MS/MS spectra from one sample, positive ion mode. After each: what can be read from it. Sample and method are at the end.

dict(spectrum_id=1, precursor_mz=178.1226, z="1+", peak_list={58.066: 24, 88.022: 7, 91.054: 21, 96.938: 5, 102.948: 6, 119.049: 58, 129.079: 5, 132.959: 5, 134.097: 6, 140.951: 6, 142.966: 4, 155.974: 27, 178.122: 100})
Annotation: Composition C11H16NO+; not identified further. (p = 1.00). Elutes at 2.1 min.
Chance of each structure for C11H16NO [M]+: trimethyl(phenacyl)azanium, C[N+](C)(C)CC(=O)c1ccccc1 23%; (3-formylphenyl)methyl-trimethylazanium, C[N+](C)(C)Cc1cccc(C=O)c1 18%; (2-formylphenyl)methyl-trimethylazanium, C[N+](C)(C)Cc1ccccc1C=O 17%; (4-formylphenyl)methyl-trimethylazanium, C[N+](C)(C)Cc1ccc(C=O)cc1 4%; something else 38%
Peak formulas, by exact mass: m/z 58.066 C3H8N+; m/z 91.054 C7H7+ (C4H9NO lost); m/z 119.049 C8H7O+ (C3H9N lost); m/z 134.097 C9H12N+ (C2H4O lost); m/z 178.122 C11H16NO+ (precursor)

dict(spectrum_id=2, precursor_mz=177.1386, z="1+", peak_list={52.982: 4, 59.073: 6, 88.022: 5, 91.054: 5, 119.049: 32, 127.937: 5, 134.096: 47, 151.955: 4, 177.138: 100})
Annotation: Composition C11H17N2+; not identified further. (p = 1.00). Elutes at 4.2 min.
Chance of each structure for C11H16N2 [M+H]+: 1-methyl-3-phenylpiperazine, CN1CCNC(c2ccccc2)C1 15%; 1-(3-Methylphenyl)piperazine, Cc1cccc(N2CCNCC2)c1 10%; 1-(4-methylphenyl)piperazine, Cc1ccc(N2CCNCC2)cc1 3%; something else 72%
Peak formulas, by exact mass: m/z 91.054 C7H7+ (C4H10N2 lost); m/z 134.096 C9H12N+ (C2H5N lost); m/z 177.138 C11H17N2+ (precursor)

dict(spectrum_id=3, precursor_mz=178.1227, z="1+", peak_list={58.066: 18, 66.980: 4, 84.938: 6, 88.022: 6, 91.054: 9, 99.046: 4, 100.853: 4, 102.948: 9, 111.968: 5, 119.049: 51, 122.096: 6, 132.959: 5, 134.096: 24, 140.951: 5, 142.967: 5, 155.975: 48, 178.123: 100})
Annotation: Composition C11H16NO+; not identified further. (p = 1.00). Elutes at 4.5 min.
Chance of each structure for C11H16NO [M]+: trimethyl(phenacyl)azanium, C[N+](C)(C)CC(=O)c1ccccc1 23%; (3-formylphenyl)methyl-trimethylazanium, C[N+](C)(C)Cc1cccc(C=O)c1 18%; (2-formylphenyl)methyl-trimethylazanium, C[N+](C)(C)Cc1ccccc1C=O 17%; (4-formylphenyl)methyl-trimethylazanium, C[N+](C)(C)Cc1ccc(C=O)cc1 4%; something else 38%
Peak formulas, by exact mass: m/z 58.066 C3H8N+; m/z 91.054 C7H7+ (C4H9NO lost); m/z 119.049 C8H7O+ (C3H9N lost); m/z 122.096 C8H12N+ (C3H4O lost); m/z 134.096 C9H12N+ (C2H4O lost); m/z 178.123 C11H16NO+ (precursor)

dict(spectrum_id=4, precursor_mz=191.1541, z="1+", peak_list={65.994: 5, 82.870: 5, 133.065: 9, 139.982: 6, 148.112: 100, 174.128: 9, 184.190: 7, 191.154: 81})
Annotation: Ion C12H19N2+, likely [M+H]+ of C12H18N2; structure open. (p = 0.93). Elutes at 4.6 min.
Peak formulas, by exact mass: m/z 148.112 C10H14N+ (C2H5N lost); m/z 174.128 C12H16N+ (NH3 lost); m/z 191.154 C12H19N2+ (precursor)

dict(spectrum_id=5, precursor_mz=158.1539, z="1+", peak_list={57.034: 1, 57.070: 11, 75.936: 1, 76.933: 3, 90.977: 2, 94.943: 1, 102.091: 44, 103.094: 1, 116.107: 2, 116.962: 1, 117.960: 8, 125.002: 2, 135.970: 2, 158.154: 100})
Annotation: Ion C9H20NO+, likely [M+H]+ of C9H19NO; structure open. (p = 0.96). Elutes at 4.6 min.
Peak formulas, by exact mass: m/z 57.070 C4H9+; m/z 102.091 C5H12NO+ (C4H8 lost); m/z 116.107 C6H14NO+ (C3H6 lost); m/z 158.154 C9H20NO+ (precursor)

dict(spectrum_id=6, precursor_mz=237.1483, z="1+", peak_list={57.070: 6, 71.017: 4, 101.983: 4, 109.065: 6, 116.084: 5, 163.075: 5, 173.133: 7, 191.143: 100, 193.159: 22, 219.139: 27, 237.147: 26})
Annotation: Ion C14H21O3+, likely [M+H]+ of C14H20O3; structure open. (p = 0.94). Elutes at 4.8 min.
Peak formulas, by exact mass: m/z 57.070 C4H9+; m/z 109.065 C7H9O+; m/z 163.075 C10H11O2+ (C4H10O lost); m/z 173.133 C13H17+ (CH2O2 + H2O lost); m/z 191.143 C13H19O+ (CH2O2 lost); m/z 193.159 C13H21O+ (CO2 lost); m/z 237.147 C14H21O3+ (precursor)

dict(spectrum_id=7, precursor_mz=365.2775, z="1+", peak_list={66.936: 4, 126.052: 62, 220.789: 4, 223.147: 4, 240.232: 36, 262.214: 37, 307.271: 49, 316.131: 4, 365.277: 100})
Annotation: Lauramidopropyl betaine, CCCCCCCCCCCC(=O)NCCC[N+](C)(C)CC(=O)[O-] or a close isomer (C19H38N2O3, [M+Na]+). Likely class: Carboxylic acids and derivatives. (p = 0.94). Elutes at 4.9 min.
Chance of each structure for C19H38N2O3 [M+Na]+: Lauramidopropyl betaine, CCCCCCCCCCCC(=O)NCCC[N+](C)(C)CC(=O)[O-] 94%; something else 6%
Peak formulas, by exact mass: m/z 126.052 C4H9NNaO2+; m/z 240.232 C15H30NO+; m/z 262.214 C15H29NNaO+; m/z 307.271 C17H36N2NaO+ (C2H2O2 lost); m/z 365.277 C19H38N2NaO3+ (precursor)

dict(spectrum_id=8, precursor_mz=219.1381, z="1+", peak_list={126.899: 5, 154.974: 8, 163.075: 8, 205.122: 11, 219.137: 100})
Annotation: Composition C14H19O2+; not identified further. (p = 0.94). Elutes at 5.0 min.
Chance of each structure: spiro[1,3-dihydroindene-2,1'-cyclohexane]-4,7-diol, Oc1ccc(O)c2c1CC1(CCCCC1)C2 as [M+H]+ 15%; 2-methoxy-2,5,7,8-tetramethyl-3,4-dihydrochromen-6-ol, COC1(C)CCc2c(C)c(O)c(C)c(C)c2O1 as [M+H-H2O]+ 3%; 2,2,7-trimethyl-5,8-dimethylidene-3,4-dihydrochromen-6-ol, C=c1c(O)c(C)c(=C)c2c1CCC(C)(C)O2 as [M+H]+ 3%; something else 79%
Peak formulas, by exact mass: m/z 163.075 C10H11O2+ (C4H8 lost); m/z 205.122 C13H17O2+ (CH2 lost); m/z 219.137 C14H19O2+ (precursor)

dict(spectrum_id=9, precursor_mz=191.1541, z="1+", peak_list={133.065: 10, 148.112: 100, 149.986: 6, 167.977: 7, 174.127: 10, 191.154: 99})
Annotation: Ion C12H19N2+, likely [M+H]+ of C12H18N2; structure open. (p = 0.93). Elutes at 5.1 min.
Peak formulas, by exact mass: m/z 148.112 C10H14N+ (C2H5N lost); m/z 174.127 C12H16N+ (NH3 lost); m/z 191.154 C12H19N2+ (precursor)

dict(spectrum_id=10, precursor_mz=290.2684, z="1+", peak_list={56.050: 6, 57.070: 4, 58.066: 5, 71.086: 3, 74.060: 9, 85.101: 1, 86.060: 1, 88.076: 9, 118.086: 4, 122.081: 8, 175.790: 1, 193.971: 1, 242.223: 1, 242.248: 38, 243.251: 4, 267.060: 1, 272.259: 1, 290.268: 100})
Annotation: Composition C16H36NO3+; not identified further. (p = 0.99). Elutes at 5.1 min.
Peak formulas, by exact mass: m/z 56.050 C3H6N+; m/z 57.070 C4H9+; m/z 58.066 C3H8N+; m/z 71.086 C5H11+; m/z 74.060 C3H8NO+; m/z 88.076 C4H10NO+; m/z 118.086 C5H12NO2+; m/z 122.081 C4H12NO3+; m/z 242.248 C15H32NO+ (CH4O2 lost); m/z 290.268 C16H36NO3+ (precursor)

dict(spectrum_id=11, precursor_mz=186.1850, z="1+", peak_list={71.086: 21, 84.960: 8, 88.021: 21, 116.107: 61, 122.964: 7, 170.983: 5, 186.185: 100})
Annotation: Ion C11H24NO+, likely [M+H]+ of C11H23NO; structure open. (p = 0.99). Elutes at 5.6 min.
Chance of each structure for C11H23NO [M+H]+: CCC(C)CNC(=O)C(C)C(C)C (in silico) 12%; N-[(2S)-2-methylbutyl]hexanamide, CCCCCC(=O)NCC(C)CC 8%; 3-methyl-N-(2-methylbutyl)pentanamide, CCC(C)CNC(=O)CC(C)CC 8%; N-pentylhexanamide, CCCCCNC(=O)CCCCC 7%; something else 65%
Peak formulas, by exact mass: m/z 71.086 C5H11+; m/z 116.107 C6H14NO+ (C5H10 lost); m/z 186.185 C11H24NO+ (precursor)

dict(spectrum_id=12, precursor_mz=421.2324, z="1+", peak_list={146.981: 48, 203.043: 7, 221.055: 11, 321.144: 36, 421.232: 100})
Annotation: Ion C18H39NaO7P+, likely [M+Na]+ of C18H39O7P; structure open. (p = 1.00). Elutes at 6.5 min.
Chance of each structure for C18H39O7P [M+Na]+: Tri(butoxyethyl)phosphate, CCCCOCCOP(=O)(OCCOCCCC)OCCOCCCC 17%; something else 83%
Peak formulas, by exact mass: m/z 146.981 C2H5NaO4P+; m/z 203.043 C6H13NaO4P+; m/z 221.055 C6H15NaO5P+; m/z 321.144 C12H27NaO6P+; m/z 421.232 C18H39NaO7P+ (precursor)

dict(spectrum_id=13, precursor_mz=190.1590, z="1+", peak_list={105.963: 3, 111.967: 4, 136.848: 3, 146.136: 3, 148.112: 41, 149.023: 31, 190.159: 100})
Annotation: Composition C13H20N+; not identified further. (p = 0.92). Elutes at 6.5 min.
Peak formulas, by exact mass: m/z 148.112 C10H14N+ (C3H6 lost); m/z 190.159 C13H20N+ (precursor)

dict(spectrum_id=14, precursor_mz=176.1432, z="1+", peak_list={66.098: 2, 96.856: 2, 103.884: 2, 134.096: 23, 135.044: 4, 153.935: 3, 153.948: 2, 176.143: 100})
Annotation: Composition C12H18N+; not identified further. (p = 0.99). Elutes at 7.3 min.
Peak formulas, by exact mass: m/z 134.096 C9H12N+ (C3H6 lost); m/z 176.143 C12H18N+ (precursor)

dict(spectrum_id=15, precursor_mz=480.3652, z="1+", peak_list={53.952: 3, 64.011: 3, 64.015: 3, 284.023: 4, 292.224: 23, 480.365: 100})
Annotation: Composition C26H51NNaO5+; not identified further. (p = 0.93). Elutes at 7.4 min.
Peak formulas, by exact mass: m/z 64.015 C2H3NNa+; m/z 292.224 C16H31NNaO2+; m/z 480.365 C26H51NNaO5+ (precursor)

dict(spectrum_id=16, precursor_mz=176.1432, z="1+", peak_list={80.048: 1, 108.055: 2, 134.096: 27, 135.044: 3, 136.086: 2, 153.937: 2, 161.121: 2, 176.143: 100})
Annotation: Composition C12H18N+; not identified further. (p = 1.00). Elutes at 7.7 min.
Peak formulas, by exact mass: m/z 134.096 C9H12N+ (C3H6 lost); m/z 176.143 C12H18N+ (precursor)

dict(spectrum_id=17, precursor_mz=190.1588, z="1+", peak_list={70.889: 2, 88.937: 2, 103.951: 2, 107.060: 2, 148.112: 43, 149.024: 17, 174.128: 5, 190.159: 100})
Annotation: Composition C13H20N+; not identified further. (p = 1.00). Elutes at 7.8 min.
Peak formulas, by exact mass: m/z 148.112 C10H14N+ (C3H6 lost); m/z 174.128 C12H16N+ (CH4 lost); m/z 190.159 C13H20N+ (precursor)

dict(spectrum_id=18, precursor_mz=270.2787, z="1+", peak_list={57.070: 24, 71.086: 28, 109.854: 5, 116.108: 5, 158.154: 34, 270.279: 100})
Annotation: Ion C17H36NO+, likely [M+H]+ of C17H35NO; structure open. (p = 0.97). Elutes at 7.8 min.
Chance of each structure for C17H35NO [M+H]+: N,N-bis(2-ethylhexyl)formamide, CCCCC(CC)CN(C=O)CC(CC)CCCC 28%; N,N-dioctylformamide, CCCCCCCCN(C=O)CCCCCCCC 6%; N-octylnonanamide, CCCCCCCCNC(=O)CCCCCCCC 4%; something else 62%
Peak formulas, by exact mass: m/z 57.070 C4H9+; m/z 71.086 C5H11+; m/z 116.108 C6H14NO+; m/z 158.154 C9H20NO+; m/z 270.279 C17H36NO+ (precursor)

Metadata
Acquired on: Q Exactive
Study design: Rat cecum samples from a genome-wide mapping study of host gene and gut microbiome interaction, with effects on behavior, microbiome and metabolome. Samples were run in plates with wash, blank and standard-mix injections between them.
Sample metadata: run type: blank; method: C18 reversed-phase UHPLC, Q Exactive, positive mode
Dataset: SEED - Rat Cecum
